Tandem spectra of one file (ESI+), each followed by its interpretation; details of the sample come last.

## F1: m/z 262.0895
244.075  100.0 = C14H11FNO2+ loss of H2O
202.030  80.2 = C11H5FNO2+ loss of C3H8O
174.033  52.1
220.043  29.0
245.086  20.0
221.038  19.4
203.033  17.2
246.087  13.5
201.971  12.6
93.089  12.4
130.085  11.8
159.945  11.8
238.050  11.5
95.939  11.3
120.973  10.7
216.069  10.7
127.036  10.5
231.026  10.2
45.968  9.8
172.056  9.8 = C11H7FN+ loss of C3H6O3
215.044  9.8
249.127  9.8
What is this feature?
Best structure, with high confidence: Flumequine, CC1CCc2cc(F)cc3c(=O)c(C(=O)O)cn1c23 (C14H12FNO3, [M+H]+). Likely class: Quinolines and derivatives. Confidence 1.00. Elutes at 4.2 min.
Possible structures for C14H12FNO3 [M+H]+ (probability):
  Flumequine, CC1CCc2cc(F)cc3c(=O)c(C(=O)O)cn1c23 100%
  none of these 0%

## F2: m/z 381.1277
238.100  100.0
330.123  84.3
345.151  82.0 = C23H21O3+ loss of HCl
287.109  61.7 = C20H15O2+ loss of C3H7ClO
331.132  59.8 = C22H19O3+ loss of CH3Cl
315.098  55.3
299.106  54.1 = C21H15O2+ loss of C2H7ClO
314.130  49.9
346.154  48.5
271.111  45.0
195.080  42.6
223.078  37.0
298.098  29.4
347.159  28.3
259.109  26.7
272.118  25.4
199.073  25.1 = C13H11O2+ loss of C10H11ClO
301.118  25.1 = C21H17O2+ loss of C2H5ClO
268.090  24.2
239.103  23.0
313.116  21.3
196.089  20.8
Which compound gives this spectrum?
Best structure, with high confidence: Chlorotrianisene, COc1ccc(C(Cl)=C(c2ccc(OC)cc2)c2ccc(OC)cc2)cc1 (C23H21ClO3, [M+H]+). Confidence 1.00. Elutes at 6.5 min.
Possible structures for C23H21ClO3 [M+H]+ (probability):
  Chlorotrianisene, COc1ccc(C(Cl)=C(c2ccc(OC)cc2)c2ccc(OC)cc2)cc1 100%
  none of these 0%

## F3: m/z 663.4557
551.327  100.0 = C34H48O4P+ loss of C8H16
607.388  85.0 = C38H56O4P+ loss of C4H8
552.326  41.2
608.391  35.8
495.260  32.6 = C30H40O4P+ loss of C12H24
661.467  29.1
496.272  24.7
345.159  21.3
383.147  20.7
663.451  18.2 = precursor
440.209  15.5
439.205  15.1 = C26H32O4P+
401.223  14.0 = C24H34O3P+
502.228  11.9
659.506  11.9
161.115  11.7
622.499  11.5
545.471  11.1 = C39H61O+ loss of C3H3O3P
252.978  10.9
432.008  10.9
147.090  10.7
327.061  10.5
What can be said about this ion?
Ion formula C42H64O4P+; adduct and structure open. Confidence 0.98. Elutes at 8.9 min.
Possible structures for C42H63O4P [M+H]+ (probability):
  Tris(2,4-di-tert-butylphenyl)phosphate, CC(C)(C)c1ccc(OP(=O)(Oc2ccc(C(C)(C)C)cc2C(C)(C)C)Oc2ccc(C(C)(C)C)cc2C(C)(C)C)c(C(C)(C)C)c1 43%
  tris(2,6-ditert-butylphenyl) phosphate, CC(C)(C)c1cccc(C(C)(C)C)c1OP(=O)(Oc1c(C(C)(C)C)cccc1C(C)(C)C)Oc1c(C(C)(C)C)cccc1C(C)(C)C 3%
  none of these 54%

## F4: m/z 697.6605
360.324  100.0
361.324  44.9 = C23H41N2O+
266.994  11.1
355.066  9.8
223.067  9.3
122.101  9.2
226.945  9.2
207.029  8.9
117.086  8.7
658.398  8.7
285.011  8.4
676.041  8.1
225.078  7.5
135.005  7.4
608.408  7.4
179.111  7.2
216.136  7.2
363.183  7.2
246.162  7.1
691.780  7.1
665.741  6.9
357.200  6.8
Best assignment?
Ion formula C44H86N2NaO2+; adduct and structure open. Another ion of the same compound would help confirm this. Confidence 0.95. Elutes at 8.2 min.

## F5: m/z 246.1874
230.155  100.0 = C15H20NO+ loss of CH4
246.186  63.1 = precursor
231.161  39.2
215.130  15.4
216.138  14.7 = C14H18NO+ loss of C2H6
214.124  7.3
232.162  7.2
174.092  5.0 = C11H12NO+ loss of C5H12
174.128  4.9 = C12H16N+ loss of C4H8O
217.140  4.7
200.104  4.3
146.098  4.1
What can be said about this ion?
Likely formula C16H23NO ([M+H]+, ion C16H24NO+). Confidence 0.92. Elutes at 6.5 min.
Possible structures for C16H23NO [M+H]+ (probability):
  5,7-ditert-butyl-2-methyl-1,3-benzoxazole, Cc1nc2cc(C(C)(C)C)cc(C(C)(C)C)c2o1 33%
  6,8-ditert-butyl-2H-pyrano[2,3-c]pyridine, CC(C)(C)c1cc2c(c(C(C)(C)C)n1)OCC=C2 4%
  none of these 63%

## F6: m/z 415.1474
398.120  100.0 = C17H18F6NO3+ loss of NH3
301.030  66.8 = C11H7F6O3+ (piece *C(=O)c1cc(OCC(F)(F)F)ccc1OCC(F)(F)F)
216.126  33.2
228.005  27.6
128.133  26.2
202.110  24.3
399.121  23.8
130.174  22.9
285.193  22.9
239.020  22.4
98.096  20.6 = C6H12N+ (piece *CC1CCCCN1)
145.048  20.6 = C4H8F3O2+
218.013  20.6
237.024  20.6
303.043  20.6 = C11H9F6O3+ (piece *C(=O)c1cc(OCC(F)(F)F)ccc1OCC(F)(F)F)
200.932  20.1
228.131  19.6
236.026  19.6
61.895  18.7
301.147  18.7
294.945  18.2
297.120  18.2
Which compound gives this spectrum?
Best structure, with high confidence: flecainide, O=C(NCC1CCCCN1)c1cc(OCC(F)(F)F)ccc1OCC(F)(F)F (C17H20F6N2O3, [M+H]+). Confidence 1.00. Elutes at 3.1 min.
Possible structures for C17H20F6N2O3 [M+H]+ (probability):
  flecainide, O=C(NCC1CCCCN1)c1cc(OCC(F)(F)F)ccc1OCC(F)(F)F 100%
  none of these 0%

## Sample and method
Instrument: maXis
Study design: A library of known pharmacologically active compounds was pooled by plate row and analysed by LC-MS/MS to build reference spectra for a spectral library. Each run holds a pool of compounds from one library stock plate, with no biological comparison.
Extract: methanol
Run type: standard
Dose: 10 µM
Title: NIH Pharmacologically Active Library
Repository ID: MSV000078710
